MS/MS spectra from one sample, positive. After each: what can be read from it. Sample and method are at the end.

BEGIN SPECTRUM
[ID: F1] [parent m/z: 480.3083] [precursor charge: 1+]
[60.0810,207] C3H10N+
[62.0602,41] C2H8NO+
[69.0697,54] C5H9+
[71.0729,122]
[83.0855,58] C6H11+
[86.0963,1000] C5H12N+
[95.0851,42] C7H11+
[98.9839,62] H4O4P+
[104.1069,993] C5H14NO+
[124.9998,634] C2H6O4P+
[181.0259,231] C5H10O5P+
[184.0732,492] C5H15NO4P+
[240.1004,49]
[339.2894,145] C21H39O3+
[427.3190,86]
[454.7964,42]
END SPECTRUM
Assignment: The ion is C23H47NO7P+. Class: Glycerophospholipids. RT 7.8 min.

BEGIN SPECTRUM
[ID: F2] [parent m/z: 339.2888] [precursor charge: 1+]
[55.0545,458] C4H7+
[57.0337,245] C3H5O+
[57.0700,170] C4H9+
[67.0542,426] C5H7+
[69.0699,669] C5H9+
[71.0855,106] C5H11+
[75.0440,53] C3H7O2+
[79.0541,262] C6H7+
[81.0697,613] C6H9+
[83.0854,500] C6H11+
[91.0631,89]
[93.0697,245] C7H9+
[95.0855,717] C7H11+
[97.0652,53] C6H9O+
[97.1013,203] C7H13+
[107.0855,197] C8H11+
[109.1011,292] C8H13+
[111.1166,83] C8H15+
[121.1011,301] C9H13+
[123.1166,123] C9H15+
[135.1168,193] C10H15+
[137.1320,53] C10H17+
[149.1324,106] C11H17+
[151.1473,66] C11H19+
[163.1476,69] C12H19+
[165.1634,60] C12H21+
[247.2416,107] C18H31+ (loss of C3H8O3)
[339.2899,1000] precursor
END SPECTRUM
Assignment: The ion is C21H39O3+. Class: Glycerolipids. May be an in-source fragment. RT 7.8 min.

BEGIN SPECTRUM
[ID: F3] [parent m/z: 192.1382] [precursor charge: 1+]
[72.0443,43] C3H6NO+
[91.0542,44] C7H7+
[100.0756,67] C5H10NO+ (loss of C7H8)
[109.0646,100] C7H9O+ (loss of C5H9N)
[119.0491,1000] C8H7O+ (loss of C4H11N)
[146.0960,107] C10H12N+ (loss of C2H6O)
[192.1380,561] precursor
END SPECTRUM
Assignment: C12H17NO, seen as [M+H]+; assigned to DEET, CCN(CC)C(=O)c1cccc(C)c1. Class: Benzene and substituted derivatives. RT 7.8 min.
Possible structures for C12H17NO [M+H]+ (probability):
DEET, CCN(CC)C(=O)c1cccc(C)c1 (0.94)
not listed (0.06)

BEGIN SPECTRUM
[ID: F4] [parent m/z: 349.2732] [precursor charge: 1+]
[57.0700,50] C4H9+
[81.0697,51] C6H9+
[93.0698,41] C7H9+
[95.0854,48] C7H11+
[109.0648,199] C7H9O+
[123.0804,333] C8H11O+
[179.1429,1000] C12H19O+
[349.2733,889] precursor
END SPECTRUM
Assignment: The ion is C22H37O3+. Class: Fatty Acyls. RT 7.9 min.

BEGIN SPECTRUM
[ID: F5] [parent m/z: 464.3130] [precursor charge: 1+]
[55.0544,197] C4H7+
[56.0497,110] C3H6N+
[57.0700,50] C4H9+
[58.0653,89] C3H8N+
[62.0602,52] C2H8NO+
[67.0542,192] C5H7+
[69.0699,178] C5H9+
[70.0652,64] C4H8N+
[79.0542,61] C6H7+
[81.0698,194] C6H9+
[82.0651,82] C5H8N+
[83.0854,106] C6H11+
[84.0807,274] C5H10N+
[93.0696,73] C7H9+
[95.0855,188] C7H11+
[98.9840,171] H4O4P+
[109.1010,65] C8H13+
[155.0101,102] C3H8O5P+
[173.0211,46] C3H10O6P+
[292.2996,1000] C20H38N+
[310.3102,628] C20H40NO+
[390.2772,68] C20H41NO4P+ (loss of C3H6O2)
[446.3018,417] C23H45NO5P+ (loss of H2O)
[464.3131,906] precursor
END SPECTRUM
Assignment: Likely formula C23H46NO6P ([M+H]+, ion C23H47NO6P+). Class: Glycerophospholipids. RT 7.9 min.
Possible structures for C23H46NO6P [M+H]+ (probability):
CCCCCC=CCC=CCCCCCCCCNCCOP(=O)(O)OCC(O)CO (in silico) (0.13)
not listed (0.87)

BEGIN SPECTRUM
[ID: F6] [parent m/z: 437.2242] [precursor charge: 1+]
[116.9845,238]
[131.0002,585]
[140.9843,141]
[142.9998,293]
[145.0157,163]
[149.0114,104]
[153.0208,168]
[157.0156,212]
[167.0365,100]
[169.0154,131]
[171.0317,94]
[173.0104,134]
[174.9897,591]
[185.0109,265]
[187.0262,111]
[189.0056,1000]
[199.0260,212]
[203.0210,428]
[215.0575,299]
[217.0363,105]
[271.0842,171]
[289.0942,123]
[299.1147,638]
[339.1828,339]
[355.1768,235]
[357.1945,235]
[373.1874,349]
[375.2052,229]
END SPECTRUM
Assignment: Not annotated. RT 7.9 min.

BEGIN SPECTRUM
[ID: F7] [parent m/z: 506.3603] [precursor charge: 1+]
[60.0809,202] C3H10N+
[71.0729,133]
[86.0963,963] C5H12N+
[98.9843,79] H4O4P+
[104.1069,1000] C5H14NO+
[124.9998,600] C2H6O4P+
[181.0259,136] C5H10O5P+
[184.0732,370] C5H15NO4P+
[240.0991,58] C8H19NO5P+
[506.3601,847] precursor
END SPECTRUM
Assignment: Likely formula C26H52NO6P ([M+H]+, ion C26H53NO6P+). Class: Glycerophospholipids. RT 7.9 min.

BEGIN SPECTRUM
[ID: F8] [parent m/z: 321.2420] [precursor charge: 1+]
[55.0545,100] C4H7+
[57.0702,54] C4H9+
[67.0541,72] C5H7+
[69.0699,91] C5H9+
[71.0855,123] C5H11+
[79.0542,55] C6H7+
[81.0699,214] C6H9+
[85.0644,103] C5H9O+
[93.0699,104] C7H9+
[95.0490,159] C6H7O+
[95.0854,147] C7H11+
[97.0643,53] C6H9O+
[105.0699,58] C8H9+
[107.0858,98] C8H11+
[109.0651,246] C7H9O+
[114.1353,59]
[119.0852,59] C9H11+
[121.0646,69] C8H9O+
[123.0805,139] C8H11O+
[133.1007,49] C10H13+
[137.0963,91] C9H13O+
[151.1117,102] C10H15O+
[165.1275,776] C11H17O+
[177.1269,63] C12H17O+
[179.1430,113] C12H19O+
[265.1794,52] C16H25O3+ (loss of C4H8)
[289.2156,462] C19H29O2+ (loss of CH4O)
[321.2416,1000] precursor
END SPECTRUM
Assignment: The ion is C20H33O3+. RT 7.9 min.

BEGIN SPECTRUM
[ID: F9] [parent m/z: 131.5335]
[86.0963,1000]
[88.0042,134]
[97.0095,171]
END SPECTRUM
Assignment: No annotation. RT 7.9 min.

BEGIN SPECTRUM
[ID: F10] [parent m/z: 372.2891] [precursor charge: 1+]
[55.0546,84] C4H7+
[62.0602,1000] C2H8NO+
[67.0543,338] C5H7+
[69.0699,72] C5H9+
[79.0541,330] C6H7+
[81.0699,165] C6H9+
[91.0660,133]
[93.0697,245] C7H9+
[95.0855,142] C7H11+
[105.0698,222] C8H9+
[107.0854,146] C8H11+
[109.1011,58] C8H13+
[117.0697,162] C9H9+
[119.0854,155] C9H11+
[121.1009,93] C9H13+
[129.0699,99] C10H9+
[131.0855,260] C10H11+
[133.1008,122] C10H13+
[135.1168,54] C10H15+
[143.0859,81] C11H11+
[145.1011,147] C11H13+
[147.1168,74] C11H15+
[157.1006,91] C12H13+
[159.1170,71] C12H15+
[171.1171,116] C13H15+
[185.1324,71] C14H17+
[307.6877,57]
[372.2890,227] precursor
END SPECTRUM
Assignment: [M+H]+ of NAE 22:6, C24H37NO2 (rule-based lipid annotation). RT 8.0 min.

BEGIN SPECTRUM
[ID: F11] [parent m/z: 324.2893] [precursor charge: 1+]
[55.0544,56] C4H7+
[62.0602,1000] C2H8NO+
[67.0542,152] C5H7+
[69.0699,55] C5H9+
[79.0541,44] C6H7+
[81.0698,140] C6H9+
[95.0855,110] C7H11+
[324.2892,187] precursor
END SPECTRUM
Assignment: Lipid NAE 18:2 (C20H37NO2, [M+H]+); chains and positions are not fixed. RT 8.0 min.

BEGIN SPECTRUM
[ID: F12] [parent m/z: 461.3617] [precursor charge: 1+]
[55.0544,53] C4H7+
[57.0702,52] C4H9+
[67.0543,80] C5H7+
[69.0698,95] C5H9+
[81.0697,179] C6H9+
[95.0854,103] C7H11+
[107.0856,45] C8H11+
[109.1013,137] C8H13+
[121.1009,41] C9H13+
[123.1165,50] C9H15+
[135.0794,42] C9H11O+
[135.1168,48] C10H15+
[137.0963,95] C9H13O+
[149.0960,96] C10H13O+
[163.1119,66] C11H15O+
[165.0909,1000] C10H13O2+
[177.0910,89] C11H13O2+
[205.1223,111] C13H17O2+
[443.3503,139] C29H47O3+ (loss of H2O)
END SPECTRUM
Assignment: The ion is C29H49O4+. Class: Prenol lipids. RT 8.0 min.

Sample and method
Species: Mus musculus
Mass spectrometer: Q Exactive
Preparation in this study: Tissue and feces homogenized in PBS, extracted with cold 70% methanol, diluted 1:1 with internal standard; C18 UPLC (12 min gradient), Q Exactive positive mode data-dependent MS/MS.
Extract: 70% methanol
Material: cecum
Dataset: BAAT knockout mouse metabolome
Accession: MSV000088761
